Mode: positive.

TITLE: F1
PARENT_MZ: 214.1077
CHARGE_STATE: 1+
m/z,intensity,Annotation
99.044,14,C5H7O2+ loss of C5H9NO2
116.071,14,C5H10NO2+ loss of C5H6O2
130.050,14,C5H8NO3+ loss of C5H8O
151.076,15,C9H11O2+ loss of CH5NO2
156.102,23,C8H14NO2+ loss of C2H2O2
168.102,62,C9H14NO2+ loss of CH2O2
195.150,20,
196.097,100,C10H14NO3+ loss of H2O
197.081,15,C10H13O4+ loss of NH3
214.108,49,C10H16NO4+ precursor
-> Ion formula C10H16NO4+; adduct and structure open. (p = 1.00). RT 1.3 min.

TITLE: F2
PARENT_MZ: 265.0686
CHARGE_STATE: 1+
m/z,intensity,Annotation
81.034,3,
86.097,6,
87.100,3,
122.072,27,
144.048,8,
163.039,7,C9H7O3+ loss of C2H7NaO3
207.066,88,C11H11O4+ loss of H3NaO2
219.066,3,
248.092,4,
265.069,100,C11H14NaO6+ precursor
-> Ion formula C11H14NaO6+; adduct and structure open. Another ion of the same compound would help confirm this. (p = 0.93). RT 1.4 min.

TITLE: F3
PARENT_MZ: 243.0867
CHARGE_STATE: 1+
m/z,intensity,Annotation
137.060,17,C8H9O2+ loss of C3H6O4
140.047,67,C7H8O3+•
155.070,100,C8H11O3+ loss of C3H4O3
165.055,19,C9H9O3+ loss of C2H6O3
179.070,14,C10H11O3+ loss of CH2O2 + H2O
181.050,58,C9H9O4+ loss of C2H6O2
193.050,23,C10H9O4+ loss of CH6O2
198.113,20,
207.066,26,C11H11O4+ loss of 2 H2O
225.076,21,C11H13O5+ loss of H2O
-> Likely formula C11H14O6 ([M+H]+, ion C11H15O6+). Likely class: Organooxygen compounds. (p = 0.98). RT 1.4 min.
Ranked candidates for C11H14O6 [M+H]+: 2,3-dihydroxy-1-(4-hydroxy-3,5-dimethoxyphenyl)propan-1-one, COc1cc(C(=O)C(O)CO)cc(OC)c1O: 0.48 | methyl 2-hydroxy-2-(4-hydroxy-3,5-dimethoxyphenyl)acetate, COC(=O)C(O)c1cc(OC)c(O)c(OC)c1: 0.04 | not listed: 0.48

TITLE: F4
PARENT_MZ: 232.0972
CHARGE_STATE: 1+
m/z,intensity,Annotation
72.081,5,
80.050,2,C5H6N+ loss of C8H8O3
81.034,2,C5H5O+ loss of C8H9NO2
100.076,2,C5H10NO+ loss of C8H4O2
108.045,9,C6H6NO+ loss of C7H8O2
126.055,32,C6H8NO2+ loss of C7H6O
127.059,2,
197.081,5,
217.074,6,C12H11NO3+•
232.097,100,C13H14NO3+ precursor
-> Likely formula C13H13NO3 ([M+H]+, ion C13H14NO3+). (p = 0.85). RT 1.4 min.

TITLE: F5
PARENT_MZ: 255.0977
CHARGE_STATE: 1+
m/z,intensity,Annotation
70.066,32,C4H8N+ loss of C7H7NO5
87.044,30,C4H7O2+ loss of C7H8N2O3
89.060,28,C4H9O2+ loss of C7H6N2O3
112.076,28,C6H10NO+ loss of C5H5NO4
116.071,43,C5H10NO2+ loss of C6H5NO3
120.081,54,C8H10N+ loss of C3H5NO5
133.086,27,
147.092,33,C9H11N2+ loss of C2H4O5
164.071,100,C9H10NO2+ loss of C2H5NO3
191.082,80,C10H11N2O2+ loss of CH2O2 + H2O
-> Ion formula C11H15N2O5+; adduct and structure open. Likely class: Carboxylic acids and derivatives. (p = 0.99). RT 1.4 min.

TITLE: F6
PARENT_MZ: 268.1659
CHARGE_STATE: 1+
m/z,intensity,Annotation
59.073,2,
83.086,2,
95.061,100,C5H7N2+ loss of C8H15NO3
96.064,5,
112.087,40,C5H10N3+ loss of C8H12O3
113.090,2,
152.071,2,
250.155,16,C13H20N3O2+ loss of H2O
251.159,2,
268.166,56,C13H22N3O3+ precursor
-> Likely formula C13H21N3O3 ([M+H]+, ion C13H22N3O3+). Likely class: Fatty Acyls. (p = 0.98). RT 1.4 min.
Ranked candidates for C13H21N3O3 [M+H]+: O=C(O)CCCCCCC(=O)NCCc1cnc[nH]1 (in silico): 0.18 | not listed: 0.82

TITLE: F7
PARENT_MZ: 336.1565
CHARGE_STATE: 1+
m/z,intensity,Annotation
188.071,8,C11H10NO2+ loss of C5H12N2O3
229.097,12,C13H13N2O2+ loss of C3H9NO3
246.124,17,C13H16N3O2+ loss of C3H6O3
258.124,44,C14H16N3O2+ loss of C2H6O3
259.128,9,
276.135,100,C14H18N3O3+ loss of C2H4O2
277.138,18,
300.134,25,C16H18N3O3+ loss of 2 H2O
318.145,35,C16H20N3O4+ loss of H2O
336.156,14,C16H22N3O5+ precursor
-> Likely formula C16H21N3O5 ([M+H]+, ion C16H22N3O5+). (p = 0.92). RT 1.4 min.

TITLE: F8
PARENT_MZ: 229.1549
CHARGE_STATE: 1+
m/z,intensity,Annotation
70.066,20,C4H8N+ loss of C7H13NO3
85.065,15,C5H9O+ loss of C6H12N2O2
86.097,72,C5H12N+ loss of C6H9NO3
116.071,100,C5H10NO2+ loss of C6H11NO
130.086,15,C6H12NO2+ loss of C5H9NO
138.092,17,C8H12NO+ loss of C3H9NO2
149.084,16,C9H11NO+•
167.107,17,C10H15O2+ loss of CH6N2O
212.129,18,C11H18NO3+ loss of NH3
229.154,18,C11H21N2O3+ precursor
-> Likely formula C11H20N2O3 ([M+H]+, ion C11H21N2O3+). Likely class: Carboxylic acids and derivatives. (p = 0.96). RT 1.5 min.
Ranked candidates for C11H20N2O3 [M+H]+: Leucylproline, CC(C)CC(N)C(=O)N1CCCC1C(=O)O: 0.07 | H-Ile-Pro-OH, CCC(C)C(N)C(=O)N1CCCC1C(=O)O: 0.05 | not listed: 0.88

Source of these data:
Sample origin: Homo sapiens
MS platform: Q Exactive
Study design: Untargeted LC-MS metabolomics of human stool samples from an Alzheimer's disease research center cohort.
Material: stool
Data set: U19 Stanford ADRC Samples
Keywords: metabolomics, stool samples
